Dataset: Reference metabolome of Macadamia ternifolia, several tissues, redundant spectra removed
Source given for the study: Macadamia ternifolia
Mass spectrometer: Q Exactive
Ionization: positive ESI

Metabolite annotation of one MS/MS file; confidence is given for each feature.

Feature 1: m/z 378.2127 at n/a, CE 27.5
abundant (above 30% of base peak) | 111.0445 [C6H7O2+] / 181.1225 [C11H17O2+] / 199.1331 [C11H19O3+]
less abundant (5-30%) | 55.0551 [C4H7+] / 95.0861 [C7H11+] / 107.0861 [C8H11+] / 125.0600 [C7H9O2+] / 135.0809 [C9H11O+] / 135.1170 [C10H15+] / 145.1013 [C11H13+] / 163.1120 [C11H15O+]
low abundance (below 5%) | 57.0708 [C4H9+] / 70.0661 / 93.0706 [C7H9+] / 153.1277
Which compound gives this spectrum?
Ion C17H32NO8+, likely [M+NH4]+ of C17H28O8; structure open. Estimated probability 0.98.

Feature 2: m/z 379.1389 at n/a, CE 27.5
abundant (above 30% of base peak) | 179.0704 [C10H11O3+] / 181.0497 [C9H9O4+] / 207.0654 [C11H11O4+]
less abundant (5-30%) | 65.0394 [C5H5+] / 85.0291 [C4H5O2+] / 91.0548 [C7H7+] / 121.0651 [C8H9O+] / 151.0754 [C9H11O2+] / 167.0707 [C9H11O3+] / 171.0658 [C8H11O4+] / 181.0844 / 241.0858 [C15H13O3+] / 273.1128 [C16H17O4+] / 301.1069 [C17H17O5+ loss of C2H6O3] / 333.1336 [C18H21O6+ loss of CH2O2] / 361.1294 [C19H21O7+ loss of H2O]
low abundance (below 5%) | 69.0344 [C4H5O+] / 79.0550 [C6H7+] / 95.0498 / 97.0654 [C6H9O+] / 107.0498 / 119.0495 [C8H7O+] / 123.0445 / 137.0600 [C8H9O2+] / 147.0441 / 153.0548 [C8H9O3+] / 213.0917 / 269.0809 [C16H13O4+]
Identity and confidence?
Ion C19H23O8+, likely [M+H]+ of C19H22O8; structure open. Estimated probability 0.95.
Chance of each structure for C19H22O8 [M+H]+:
COc1cc(C(=O)C(CO)c2cc(OC)c(O)c(OC)c2)cc(OC)c1O, p=18%
COc1cc(C(=O)C(CO)Oc2c(OC)cccc2OC)cc(OC)c1O, p=7%
something else, p=75%

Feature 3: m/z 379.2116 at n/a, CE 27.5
abundant (above 30% of base peak) | 81.0706 [C6H9+] / 93.0705 [C7H9+] / 95.0861 [C7H11+] / 105.0703 [C8H9+] / 107.0860 [C8H11+] / 119.0859 [C9H11+] / 133.1014 [C10H13+] / 189.1639 [C14H21+] / 217.1586 [C15H21O+] / 379.2117 [precursor]
less abundant (5-30%) | 67.0551 [C5H7+] / 69.0343 [C4H5O+] / 69.0707 [C5H9+] / 79.0550 [C6H7+] / 81.0343 [C5H5O+] / 85.0291 [C4H5O2+] / 91.0548 [C7H7+] / 95.0496 [C6H7O+] / 97.0291 [C5H5O2+] / 109.1016 [C8H13+] / 121.1015 [C9H13+] / 127.0393 [C6H7O3+] / 135.1170 [C10H15+] / 145.1011 [C11H13+] / 147.1168 [C11H15+] / 161.1327 [C12H17+] / 175.1483 [C13H19+] / 235.1692 [C15H23O2+]
Best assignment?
The ion is C21H31O6+. Estimated probability 0.99.

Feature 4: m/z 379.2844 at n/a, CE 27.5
abundant (above 30% of base peak) | 139.0754 [C8H11O2+] / 167.0705 [C9H11O3+]
less abundant (5-30%) | 153.0547 [C8H9O3+] / 193.0865 [C11H13O3+] / 379.2856 [precursor]
low abundance (below 5%) | 67.0551 / 69.0707 / 81.0707 [C6H9+] / 125.0600 / 137.0603 / 168.0744 / 361.2729
Annotation?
The ion is C23H39O4+. Estimated probability 0.99.

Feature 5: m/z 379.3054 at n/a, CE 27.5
abundant (above 30% of base peak) | 69.0706 [C5H9+] / 81.0705 [C6H9+] / 93.0703 [C7H9+] / 95.0861 [C7H11+] / 107.0859 [C8H11+] / 109.1015 [C8H13+] / 123.1170 [C9H15+]
less abundant (5-30%) | 55.0552 [C4H7+] / 67.0550 [C5H7+] / 79.0549 [C6H7+] / 83.0863 [C6H11+] / 85.0653 [C5H9O+] / 91.0547 [C7H7+] / 105.0704 [C8H9+] / 111.0806 [C7H11O+] / 121.1017 [C9H13+] / 135.1170 [C10H15+] / 137.1326 [C10H17+] / 147.1170 [C11H15+] / 149.1324 [C11H17+] / 153.1281 [C10H17O+] / 155.1431 [C10H19O+] / 165.1273 [C11H17O+] / 175.0756 / 187.1334 [C10H19O3+] / 277.2534 [C19H33O+] / 289.2521 / 307.2628 [C20H35O2+ loss of H8O4]
What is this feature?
Ion C20H43O6+, likely [M+H]+ of C20H42O6; structure open. Estimated probability 0.93.

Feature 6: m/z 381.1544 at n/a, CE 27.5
abundant (above 30% of base peak) | 189.0911 [C12H13O2+] / 203.1068 [C13H15O2+] / 219.1018 [C13H15O3+] / 381.1526 [precursor]
less abundant (5-30%) | 57.0343 [C3H5O+] / 69.0341 [C4H5O+] / 69.9510 / 81.0340 [C5H5O+] / 85.0292 [C4H5O2+] / 97.0290 [C5H5O2+] / 128.0624 / 129.0700 [C10H9+] / 131.0856 [C10H11+] / 141.0699 [C11H9+] / 143.0858 [C11H11+] / 145.0500 [C6H9O4+] / 157.0649 [C11H9O+] / 159.0803 [C11H11O+] / 171.0802 [C12H11O+] / 174.0676 [C11H10O2+•] / 175.0750 [C11H11O2+] / 201.0916 [C13H13O2+]
low abundance (below 5%) | 61.0292 [C2H5O2+] / 91.0545 [C7H7+] / 127.0390 [C6H7O3+] / 161.0959 [C11H13O+] / 169.0648 [C12H9O+] / 188.0831
What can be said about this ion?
Ion C19H25O8+, likely [M+H]+ of C19H24O8; structure open. Estimated probability 0.79.
Chance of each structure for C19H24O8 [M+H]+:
bitalin A-12-O-glucopyranoside, C=C(COC1OC(CO)C(O)C(O)C1O)C1Cc2cc(C(C)=O)ccc2O1, p=22%
CC(=O)c1ccc2c(c1)C=CC(C)(COC1OC(CO)C(O)C(O)C1O)O2, p=6%
OCC1OC(Oc2cc3c(cc2O)C2=C(CCCC2)CO3)C(O)C(O)C1O, p=6%
CC(=O)c1ccc2c(c1)CC(C=CCOC1OC(CO)C(O)C(O)C1O)O2, p=4%
something else, p=62%

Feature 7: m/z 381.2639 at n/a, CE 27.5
abundant (above 30% of base peak) | 55.0551 [C4H7+] / 67.0551 [C5H7+] / 69.0708 [C5H9+] / 71.0500 [C4H7O+] / 79.0550 [C6H7+] / 81.0706 [C6H9+] / 83.0862 [C6H11+] / 91.0549 [C7H7+] / 93.0705 [C7H9+] / 95.0497 [C6H7O+] / 95.0862 [C7H11+] / 105.0704 [C8H9+] / 107.0498 [C7H7O+] / 107.0860 [C8H11+] / 119.0860 [C9H11+] / 121.1015 [C9H13+] / 131.0858 [C10H11+] / 133.1014 [C10H13+] / 145.1017 [C11H13+] / 149.0962 [C10H13O+] / 163.1119 [C11H15O+] / 275.2009 [C18H27O2+] / 349.2373 [C21H33O4+ loss of CH4O] / 381.2646 [precursor]
less abundant (5-30%) | 55.0187 [C3H3O+] / 57.0344 [C3H5O+] / 135.1168 [C10H15+] / 159.1171 [C12H15+]
What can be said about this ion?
The ion is C22H37O5+. Estimated probability 0.99.

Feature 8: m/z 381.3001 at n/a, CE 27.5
abundant (above 30% of base peak) | 167.0704 [C9H11O3+]
less abundant (5-30%) | 55.0551 [C4H7+] / 69.0707 [C5H9+] / 137.0598 [C8H9O2+] / 139.0754 [C8H11O2+] / 151.0755 [C9H11O2+] / 363.2890 [C23H39O3+ loss of H2O] / 381.2997 [precursor]
low abundance (below 5%) | 83.0862 / 140.0468 / 168.0738 / 345.2788
Best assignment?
The ion is C23H41O4+. Estimated probability 1.00.
